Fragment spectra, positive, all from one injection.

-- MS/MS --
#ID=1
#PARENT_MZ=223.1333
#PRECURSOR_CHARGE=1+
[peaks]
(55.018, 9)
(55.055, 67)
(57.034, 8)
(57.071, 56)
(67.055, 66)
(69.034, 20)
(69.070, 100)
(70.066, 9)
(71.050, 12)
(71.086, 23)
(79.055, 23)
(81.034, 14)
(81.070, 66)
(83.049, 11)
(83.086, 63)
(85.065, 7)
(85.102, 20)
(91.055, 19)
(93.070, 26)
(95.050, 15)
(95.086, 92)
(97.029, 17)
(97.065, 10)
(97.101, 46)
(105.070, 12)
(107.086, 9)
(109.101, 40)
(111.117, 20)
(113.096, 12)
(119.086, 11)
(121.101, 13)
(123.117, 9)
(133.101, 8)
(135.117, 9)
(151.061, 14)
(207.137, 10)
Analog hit: FA 13:1;O2 | [M+H-H2O]+ | delta -4.0313 | -H4. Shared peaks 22, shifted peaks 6. That gives C13H19O3+. The formula is firmer than the structure. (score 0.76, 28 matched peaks). tR 0.1 min.
Fragment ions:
- 55.018 C3H3O+
- 55.055 C4H7+
- 57.034 C3H5O+
- 57.071 C4H9+
- 67.055 C5H7+
- 69.034 C4H5O+
- 69.070 C5H9+
- 71.050 C4H7O+
- 71.086 C5H11+
- 79.055 C6H7+
- 81.034 C5H5O+
- 81.070 C6H9+
- 83.049 C5H7O+
- 83.086 C6H11+
- 85.065 C5H9O+
- 85.102 C6H13+
- 91.055 C7H7+
- 93.070 C7H9+
- 95.050 C6H7O+
- 95.086 C7H11+
- 97.029 C5H5O2+
- 97.065 C6H9O+
- 97.101 C7H13+
- 105.070 C8H9+
- 107.086 C8H11+
- 109.101 C8H13+
- 111.117 C8H15+
- 119.086 C9H11+
- 121.101 C9H13+
- 123.117 C9H15+
- 135.117 C10H15+ (loss of C3H4O3)

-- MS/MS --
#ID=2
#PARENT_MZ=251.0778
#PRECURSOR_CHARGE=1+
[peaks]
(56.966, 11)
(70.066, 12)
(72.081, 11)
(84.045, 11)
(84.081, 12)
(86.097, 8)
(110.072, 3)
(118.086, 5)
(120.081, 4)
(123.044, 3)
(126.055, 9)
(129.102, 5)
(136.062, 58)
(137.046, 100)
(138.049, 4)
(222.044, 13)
The ion is C10H11N4O4+. Another ion of the same compound would help confirm this. Confidence 0.95. tR 0.6 min.
Fragment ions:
- 70.066 C4H8N+
- 84.045 C4H6NO+
- 126.055 C6H8NO2+
- 137.046 C5H5N4O+

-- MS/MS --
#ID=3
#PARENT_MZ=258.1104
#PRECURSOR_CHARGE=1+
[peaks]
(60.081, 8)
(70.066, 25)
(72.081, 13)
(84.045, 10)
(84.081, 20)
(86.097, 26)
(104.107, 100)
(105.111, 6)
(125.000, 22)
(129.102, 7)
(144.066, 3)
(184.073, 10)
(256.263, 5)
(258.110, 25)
Formula C10H21NO4 ([M+K]+), rings plus double bonds: 1. No structure assigned. tR 0.6 min.
Fragment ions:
- 60.081 C3H10N+
- 70.066 C4H8N+
- 72.081 C4H10N+
- 84.045 C4H6NO+
- 84.081 C5H10N+
- 86.097 C5H12N+
- 104.107 C5H14NO+
- 125.000 C4H6KO2+
- 184.073 C7H15KNO2+ (loss of C3H6O2)
- 258.110 C10H21KNO4+ precursor

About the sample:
Acquired on: Q Exactive Plus
Preparation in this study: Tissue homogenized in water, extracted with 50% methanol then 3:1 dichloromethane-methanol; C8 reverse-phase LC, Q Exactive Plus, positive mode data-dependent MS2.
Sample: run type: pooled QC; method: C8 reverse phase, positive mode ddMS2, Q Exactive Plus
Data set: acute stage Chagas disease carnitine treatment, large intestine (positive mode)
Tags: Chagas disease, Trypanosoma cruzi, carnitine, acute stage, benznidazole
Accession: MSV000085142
